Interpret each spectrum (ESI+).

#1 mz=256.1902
strong (>30%): 105.0699 [C8H9+ loss of C6H17NO3] 135.1018 [C6H15O3+ loss of C8H11N]
medium (5-30%): 73.0650 [C4H9O+ loss of C10H17NO2] 89.0597 106.0733 117.0912 [C6H13O2+ loss of C8H13NO]
weak (<5%): 136.1053 71.0858 99.0805 81.0700
Assignment: Likely formula C14H22O3 ([M+NH4]+, ion C14H26NO3+). Likely class: Benzene and substituted derivatives. RT = 4.5 min.
Structure candidates for C14H22O3 [M+NH4]+, most likely first: CCOCCOCCOC(C)c1ccccc1 (in silico) (0.15); something else (0.85)

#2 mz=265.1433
strong (>30%): 135.0806 [C9H11O+ loss of C6H10O3] 85.0649 [C5H9O+ loss of C10H12O3] 128.9537 105.0336 [C7H5O+ loss of C8H16O3] 163.0751 [C10H11O2+ loss of C5H10O2]
medium (5-30%): 205.1222 [C13H17O2+ loss of C2H4O2] 247.1330 [C15H19O3+ loss of H2O] 187.1122 [C13H15O+ loss of C2H6O3] 93.0700 [C7H9+ loss of C8H12O4] 95.0855 [C7H11+ loss of C8H10O4] 183.1019 [C10H15O3+ loss of C5H6O] 249.1848 95.0491 [C6H7O+ loss of C9H14O3] 99.0441 [C5H7O2+ loss of C10H14O2] 165.0910 [C10H13O2+ loss of C5H8O2] 119.0856 [C9H11+ loss of C6H10O4] 107.0856 [C8H11+ loss of C7H10O4] 101.0598 [C5H9O2+ loss of C10H12O2] 137.0962 [C9H13O+ loss of C6H8O3] 123.0805 [C8H11O+ loss of C7H10O3] 109.0649 [C7H9O+ loss of C8H12O3] 81.0701 [C6H9+ loss of C9H12O4] 147.0807 [C10H11O+ loss of C5H10O3] 164.0787 265.1426 [C15H21O4+ (precursor)] 67.0546 [C5H7+ loss of C10H14O4] 136.0841 248.1367
Assignment: Composition C15H21O4+; not identified further. RT = 4.5 min

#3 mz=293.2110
strong (>30%): 275.2003 [C18H27O2+ loss of H2O] 149.0961 [C10H13O+ loss of C8H16O2] 90.9766 107.0855 [C8H11+ loss of C10H18O3] 107.0492 [C7H7O+ loss of C11H22O2] 95.0491 [C6H7O+ loss of C12H22O2]
medium (5-30%): 79.0543 [C6H7+] 119.0857 [C9H11+ loss of C9H18O3] 67.0545 [C5H7+] 293.2105 [C18H29O3+ (precursor)] 125.0963 [C8H13O+ loss of C10H16O2] 93.0698 [C7H9+] 55.0547 [C4H7+] 121.1013 [C9H13+ loss of C9H16O3] 133.1013 [C10H13+ loss of C8H16O3] 57.0703 [C4H9+] 81.0700 [C6H9+] 147.1168 [C11H15+ loss of C7H14O3] 105.0699 [C8H9+ loss of C10H20O3] 109.1012 [C8H13+ loss of C10H16O3] 95.0855 [C7H11+ loss of C11H18O3] 276.2042 97.1012 [C7H13+ loss of C11H16O3] 158.9640 85.0648 [C5H9O+] 163.1115 [C11H15O+ loss of C7H14O2] 137.0961 [C9H13O+ loss of C9H16O2] 145.1013 [C11H13+ loss of C7H16O3]
Assignment: Composition C18H29O3+; not identified further. Likely class: Fatty Acyls. RT = 4.5 min

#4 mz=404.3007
strong (>30%): 229.1434 [C12H21O4+ loss of C9H21NO2] 109.1013 [C8H13+]
medium (5-30%): 67.0546 [C5H7+] 173.1174 [C9H17O3+] 351.2534 [C21H35O4+ loss of 2 H2O + NH3] 93.0699 [C7H9+] 155.1068 [C9H15O2+] 95.0854 [C7H11+] 230.1469 119.0858 [C9H11+] 277.2162 [C18H29O2+ loss of C3H13NO4] 105.0700 [C8H9+] 97.1012 [C7H13+] 227.1277 125.0963 [C8H13O+] 107.0857 [C8H11+] 81.0701 [C6H9+] 149.1324 [C11H17+] 57.0340 [C3H5O+] 135.1170 [C10H15+] 149.0598 [C9H9O2+] 121.1014 [C9H13+] 79.0543 [C6H7+] 91.0542 [C7H7+] 352.2561 105.0335 [C7H5O+]
weak (<5%): 99.0805 [C6H11O+] 161.1324 [C12H17+]
Assignment: Likely formula C21H38O6 ([M+NH4]+, ion C21H42NO6+). RT = 4.5 min

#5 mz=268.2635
strong (>30%): 268.2633 [C17H34NO+ (precursor)] 69.0701 [C5H9+ loss of C12H25NO]
medium (5-30%): 83.0856 [C6H11+ loss of C11H23NO] 57.0702 [C4H9+] 121.1013 [C9H13+ loss of C8H21NO] 97.1012 [C7H13+ loss of C10H21NO] 136.0623 81.0701 [C6H9+ loss of C11H25NO] 67.0547 [C5H7+] 226.2530 [C15H32N+ loss of C2H2O] 123.1171 [C9H15+ loss of C8H19NO] 205.1956 [C15H25+ loss of C2H9NO] 95.0857 [C7H11+ loss of C10H23NO] 55.0548 [C4H7+] 107.0857 [C8H11+ loss of C9H23NO] 135.1173 [C10H15+ loss of C7H19NO] 93.0701 [C7H9+ loss of C10H25NO] 251.2006 109.1013 [C8H13+ loss of C9H21NO] 127.1121 [C8H15O+ loss of C9H19N] 238.2531 [C16H32N+ loss of CH2O] 105.0336 149.1329 164.0790 90.9768 133.1017 [C10H13+ loss of C7H21NO] 71.0858 [C5H11+ loss of C12H23NO] 149.0964
Assignment: Composition C17H34NO+; not identified further. RT = 4.6 min

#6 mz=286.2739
strong (>30%): 268.2633 [C17H34NO+ loss of H2O]
medium (5-30%): 269.2666 238.2525 [C16H32N+ loss of CH4O2] 81.0700 [C6H9+] 250.2529 [C17H32N+ loss of 2 H2O] 83.0857 [C6H11+] 95.0857 [C7H11+ loss of C10H25NO2] 69.0703 [C5H9+] 67.0546 [C5H7+] 56.0500 [C3H6N+] 109.1013 [C8H13+ loss of C9H23NO2] 57.0704 [C4H9+]
weak (<5%): 97.1015 [C7H13+ loss of C10H23NO2] 93.0700 [C7H9+ loss of C10H27NO2] 82.9452 79.0544 55.0548 85.1013 107.0856 201.0547 111.1174 86.0601 135.1175
Assignment: Likely formula C17H35NO2 ([M+H]+, ion C17H36NO2+). Likely class: Organooxygen compounds. RT = 4.6 min

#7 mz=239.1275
strong (>30%): 163.0752 [C10H11O2+ loss of C3H8O2] 105.0336 [C7H5O+ loss of C6H14O3] 59.0496 [C3H7O+ loss of C10H12O3]
medium (5-30%): 109.0649 [C7H9O+ loss of C6H10O3] 100.1120 151.1119 [C10H15O+ loss of C3H4O3] 167.1543 164.0788 121.1014 [C9H13+ loss of C4H6O4] 57.0703 [C4H9+ loss of C9H10O4] 89.0597 [C4H9O2+ loss of C9H10O2] 106.0369 123.0805 [C8H11O+ loss of C5H8O3] 126.1278 107.0857 [C8H11+ loss of C5H8O4] 83.0493 [C5H7O+ loss of C8H12O3] 90.9765 133.0863 [C6H13O3+ loss of C7H6O] 153.1272 [C10H17O+ loss of C3H2O3] 109.1015 [C8H13+ loss of C5H6O4] 147.0681 221.1532 85.0648 [C5H9O+ loss of C8H10O3] 83.0856 [C6H11+ loss of C7H8O4] 91.0543 [C7H7+ loss of C6H12O4] 75.0849 137.0965 [C9H13O+ loss of C4H6O3]
weak (<5%): 78.0298
Assignment: Likely formula C13H18O4 ([M+H]+, ion C13H19O4+). Likely class: Benzene and substituted derivatives. RT = 4.6 min.
Structure candidates for C13H18O4 [M+H]+, most likely first: 1-(1-hydroxypropan-2-yloxy)propan-2-yl benzoate, CC(CO)OCC(C)OC(=O)c1ccccc1 (0.05); 3-(3-hydroxypropoxy)propyl benzoate, O=C(OCCCOCCCO)c1ccccc1 (0.04); 1-(2-hydroxypropoxy)propan-2-yl benzoate, CC(O)COCC(C)OC(=O)c1ccccc1 (0.03); something else (0.88)

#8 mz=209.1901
strong (>30%): 209.1901 [C14H25O+ (precursor)] 153.1274 [C10H17O+ loss of C4H8] 149.0598 95.0855 [C7H11+ loss of C7H14O] 125.0964 [C8H13O+ loss of C6H12]
medium (5-30%): 139.1231 135.1169 [C10H15+ loss of C4H10O] 168.0769 57.0703 [C4H9+ loss of C10H16O] 83.0857 [C6H11+ loss of C8H14O] 109.1013 [C8H13+ loss of C6H12O] 107.0855 [C8H11+ loss of C6H14O] 105.0336 85.1013 [C6H13+ loss of C8H12O] 80.9479 167.1544 84.9598 81.0700 [C6H9+ loss of C8H16O] 146.0301 111.0807 [C7H11O+ loss of C7H14] 97.0648 [C6H9O+ loss of C8H16] 167.1430 [C11H19O+ loss of C3H6] 191.1798 [C14H23+ loss of H2O] 121.1014 [C9H13+ loss of C5H12O] 133.1014 93.0698 [C7H9+ loss of C7H16O] 151.1117 [C10H15O+ loss of C4H10] 85.0649 [C5H9O+ loss of C9H16]
Assignment: Composition C14H25O+; not identified further. RT = 4.6 min.
Structure candidates for C14H26O2 [M+H-H2O]+, most likely first: 2,4,7,9-Tetramethyl-5-decyne-4,7-diol, CC(C)CC(C)(O)C#CC(C)(O)CC(C)C (0.30); something else (0.70)

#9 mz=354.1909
strong (>30%): 163.0753 [C10H11O2+ loss of C8H17NO4] 157.0858 [C8H13O3+ loss of C10H15NO3]
medium (5-30%): 99.0440 [C5H7O2+] 105.0336 [C7H5O+] 164.0788
weak (<5%): 295.1334 90.9766 82.9449 149.0600
Assignment: Likely formula C18H24O6 ([M+NH4]+, ion C18H28NO6+). Likely class: Benzene and substituted derivatives. RT = 4.6 min

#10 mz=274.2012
strong (>30%): 141.0913 [C8H13O2+ loss of C6H15NO2] 123.0806 [C8H11O+ loss of C6H17NO3] 97.0648 [C6H9O+ loss of C8H19NO3]
medium (5-30%): 95.0855 [C7H11+ loss of C7H17NO4] 81.0700 [C6H9+ loss of C8H19NO4] 142.0944 239.1643 [C14H23O3+ loss of H2O + NH3]
weak (<5%): 151.0755 124.0840 90.9767 99.0805 [C6H11O+ loss of C8H17NO3] 71.0859 257.1749
Assignment: Likely formula C14H24O4 ([M+NH4]+, ion C14H28NO4+). RT = 4.6 min

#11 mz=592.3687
strong (>30%): 125.0963 [C8H13O+] 227.1276 [C12H19O4+] 97.1012 [C7H13+] 189.1124 [C9H17O4+] 387.2377 [C20H35O7+]
medium (5-30%): 171.1017 [C9H15O3+] 369.2266 [C20H33O6+] 245.1382 [C12H21O5+] 55.0548 [C4H7+] 107.0857 [C8H11+] 67.0547 [C5H7+] 388.2415 83.0858 [C6H11+] 153.0916 [C9H13O2+] 415.2325 [C21H35O8+ loss of C8H19NO3] 81.0700 [C6H9+] 79.0545 [C6H7+] 228.1320 135.0809 [C9H11O+] 126.1000 190.1156 397.2230 199.1340 [C11H19O3+] 143.1068 [C8H15O2+] 69.0338 [C4H5O+] 69.0701 [C5H9+] 536.9942 95.0858 [C7H11+]
Assignment: Likely formula C29H50O11 ([M+NH4]+, ion C29H54NO11+). RT = 4.7 min

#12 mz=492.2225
strong (>30%): 149.0598 [C9H9O2+] 163.0753 [C10H11O2+] 59.0496 [C3H7O+] 149.0234 [C8H5O3+] 105.0336 [C7H5O+]
medium (5-30%): 193.0865 [C11H13O3+] 117.0912 [C6H13O2+] 150.0631 89.0597 [C4H9O2+] 164.0787
weak (<5%): 220.9344 121.1013 95.0853
Assignment: Likely formula C25H30O9 ([M+NH4]+, ion C25H34NO9+). Likely class: Benzene and substituted derivatives. RT = 4.7 min

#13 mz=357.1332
strong (>30%): 149.0598 [C9H9O2+] 105.0335 [C7H5O+] 163.0753 [C10H11O2+ loss of C10H10O4] 191.0704 [C11H11O3+ loss of C9H10O3] 179.0704 [C10H11O3+ loss of C10H10O3] 90.9766 147.0442 [C9H7O2+] 121.0286 [C7H5O2+]
medium (5-30%): 220.9346 150.0633 81.0700 [C6H9+] 95.0855 [C7H11+] 119.0495 [C8H7O+] 288.9229 125.0963 [C8H13O+] 133.1015 [C10H13+] 95.0490 [C6H7O+] 293.2119 153.0911 [C9H13O2+]
weak (<5%): 289.1742 91.8898 67.0546 [C5H7+] 326.1075 169.0863 [C9H13O3+ loss of C11H8O3] 123.0807 [C8H11O+] 225.8922 192.0733 71.0860
Assignment: Composition C20H21O6+; not identified further. Another ion of the same compound would help confirm this. RT = 4.7 min

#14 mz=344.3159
strong (>30%): 60.0448 [C2H6NO+]
medium (5-30%): 308.2945 [C20H38NO+ loss of 2 H2O] 67.0545 [C5H7+] 149.0597 95.0856 [C7H11+] 278.2845 [C19H36N+ loss of CH6O3] 309.2979
weak (<5%): 293.2109 81.0700 [C6H9+] 121.1012 [C9H13+] 139.1123 109.1014
Assignment: Likely formula C20H41NO3 ([M+H]+, ion C20H42NO3+). RT = 4.7 min

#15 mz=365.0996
strong (>30%): 149.0598 [C9H9O2+] 105.0336 [C7H5O+] 181.0496 [C9H9O4+ loss of C10H9NaO2] 365.0994 [C19H18NaO6+ (precursor)]
medium (5-30%): 150.0631 106.0368
weak (<5%): 182.0531 90.9766
Assignment: Likely formula C19H18O6 ([M+Na]+, ion C19H18NaO6+). Likely class: Benzene and substituted derivatives. Another ion of the same compound would help confirm this. RT = 4.7 min

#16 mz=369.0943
strong (>30%): 217.0471 [C10H10NaO4+ loss of C8H8O3] 149.0598 [C9H9O2+]
medium (5-30%): 105.0335 [C7H5O+] 218.0504 163.0753 [C10H11O2+] 268.2629 150.0632
weak (<5%): 369.0941 [C18H18NaO7+ (precursor)]
Assignment: Likely formula C18H18O7 ([M+Na]+, ion C18H18NaO7+). Another ion of the same compound would help confirm this. RT = 4.7 min

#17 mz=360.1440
strong (>30%): 149.0598 [C9H9O2+]
medium (5-30%): 177.0548 [C10H9O3+ loss of C9H13NO3] 133.0286 [C8H5O2+] 105.0336 [C7H5O+] 163.0753 [C10H11O2+ loss of C9H11NO4] 150.0631
weak (<5%): 179.0705 [C10H11O3+ loss of C9H11NO3]
Assignment: Likely formula C19H18O6 ([M+NH4]+, ion C19H22NO6+). Likely class: Benzene and substituted derivatives. RT = 4.8 min.
Structure candidates for C19H18O6 [M+NH4]+, most likely first: 2-[2-(2-oxo-2-phenylacetyl)oxyethoxy]ethyl benzoate, O=C(OCCOCCOC(=O)c1ccccc1)C(=O)c1ccccc1 (0.10); O=Cc1ccc(C(=O)OCCOCCOC(=O)c2ccccc2)cc1 (in silico) (0.04); something else (0.86)

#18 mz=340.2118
strong (>30%): 221.1172 [C13H17O3+ loss of C5H13NO2] 287.1641 [C18H23O3+ loss of 2 H2O + NH3] 305.1747 [C18H25O4+ loss of H2O + NH3] 85.0649 [C5H9O+] 57.0703 [C4H9+] 259.1691 [C17H23O2+ loss of CH7NO3] 323.1855 [C18H27O5+ loss of NH3] 105.0336 [C7H5O+] 163.0756 [C10H11O2+ loss of C8H19NO3]
medium (5-30%): 90.9766 153.0914 [C9H13O2+ loss of C9H17NO3] 288.1676 306.1783 109.1014 [C8H13+] 67.0546 [C5H7+] 93.0699 [C7H9+] 179.0704 [C10H11O3+ loss of C8H19NO2] 207.1019 [C12H15O3+ loss of C6H15NO2] 95.0856 [C7H11+] 219.1380 [C14H19O2+ loss of C4H11NO3] 149.0597 [C9H9O2+ loss of C9H21NO3] 260.1727 222.1204 107.0856 [C8H11+] 269.1530 [C18H21O2+ loss of H9NO3] 324.1884 165.0911 [C10H13O2+ loss of C8H17NO3] 125.0965 [C8H13O+]
Assignment: Composition C18H30NO5+; not identified further. RT = 4.8 min

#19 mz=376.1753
strong (>30%): 179.0704 [C10H11O3+ loss of C10H15NO3] 163.0753 [C10H11O2+] 121.0285 [C7H5O2+] 105.0336 [C7H5O+]
medium (5-30%): 118.0500 180.0737 72.0446 164.0787 256.2353 88.0393
weak (<5%): 358.2951 76.0395 340.2852
Assignment: Composition C20H26NO6+; not identified further. Likely class: Benzene and substituted derivatives. RT = 4.8 min

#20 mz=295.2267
strong (>30%): 295.2267 [C18H31O3+ (precursor)] 57.0704 [C4H9+] 90.9766 81.0700 [C6H9+] 179.1432 [C12H19O+ loss of C6H12O2] 277.2163 [C18H29O2+ loss of H2O] 95.0856 [C7H11+] 67.0546 [C5H7+] 93.0699 [C7H9+] 83.0856 [C6H11+] 107.0857 [C8H11+ loss of C10H20O3] 109.1013 [C8H13+ loss of C10H18O3] 133.1014 [C10H13+ loss of C8H18O3] 69.0702 [C5H9+] 121.1013 [C9H13+ loss of C9H18O3] 71.0858 [C5H11+] 79.0544 [C6H7+] 105.0700 [C8H9+ loss of C10H22O3] 158.9640 279.2321 55.0547 [C4H7+]
medium (5-30%): 95.0491 [C6H7O+] 147.1171 [C11H15+ loss of C7H16O3] 135.1170 [C10H15+ loss of C8H16O3] 127.1121 [C8H15O+ loss of C10H16O2] 97.1014 [C7H13+ loss of C11H18O3] 119.0857 [C9H11+ loss of C9H20O3] 151.1117 [C10H15O+ loss of C8H16O2]
Assignment: Composition C18H31O3+; not identified further. RT = 4.9 min

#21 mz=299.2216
strong (>30%): 281.2110 [C17H29O3+ loss of H2O] 263.2003 [C17H27O2+ loss of 2 H2O]
medium (5-30%): 151.1119 [C10H15O+ loss of C7H16O3] 71.0858 [C5H11+] 99.0804 [C6H11O+] 95.0855 [C7H11+] 282.2141 282.2789 67.0546 [C5H7+] 105.0337 [C7H5O+ loss of C10H26O3] 83.0856 [C6H11+] 81.0700 [C6H9+] 109.1014 [C8H13+ loss of C9H18O4] 264.2041 137.0965 [C9H13O+ loss of C8H18O3] 93.0700 [C7H9+] 97.1012 [C7H13+] 147.1169 [C11H15+ loss of C6H16O4] 95.0491 [C6H7O+] 57.0703 [C4H9+] 119.0856 [C9H11+ loss of C8H20O4] 69.0702 [C5H9+] 149.0597 [C9H9O2+ loss of C8H22O2] 89.0597 163.0752 [C10H11O2+ loss of C7H20O2] 55.0547 [C4H7+] 252.2684 121.1013 [C9H13+ loss of C8H18O4]
Assignment: Likely formula C17H30O4 ([M+H]+, ion C17H31O4+). RT = 4.9 min

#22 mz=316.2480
strong (>30%): 163.0753 [C10H11O2+ loss of C7H23NO2] 281.2110 [C17H29O3+ loss of H2O + NH3] 105.0336 [C7H5O+]
medium (5-30%): 263.2004 [C17H27O2+ loss of 2 H2O + NH3] 164.0786 95.0855 [C7H11+] 149.0598 [C9H9O2+ loss of C8H25NO2] 91.0543 [C7H7+] 282.2144 81.0700 [C6H9+] 71.0857 [C5H11+] 151.1118 [C10H15O+ loss of C7H19NO3] 99.0804 [C6H11O+] 106.0370
weak (<5%): 109.1013 [C8H13+] 83.0857 [C6H11+] 57.0703 [C4H9+] 97.1012 [C7H13+] 177.0910 69.0702 150.0631 119.0857 121.1012 67.0546
Assignment: Likely formula C17H30O4 ([M+NH4]+, ion C17H34NO4+). RT = 4.9 min

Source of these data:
Organism: Homo sapiens
Acquired on: Q Exactive
Study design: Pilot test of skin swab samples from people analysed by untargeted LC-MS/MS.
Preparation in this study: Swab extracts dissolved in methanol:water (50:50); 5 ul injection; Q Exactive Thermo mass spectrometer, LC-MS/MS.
Sample: extract: methanol:water (50:50); material: skin swab; method: Q Exactive, LC-MS/MS
Data set: CMI Loreal pilot swab samples test
Keywords: skin
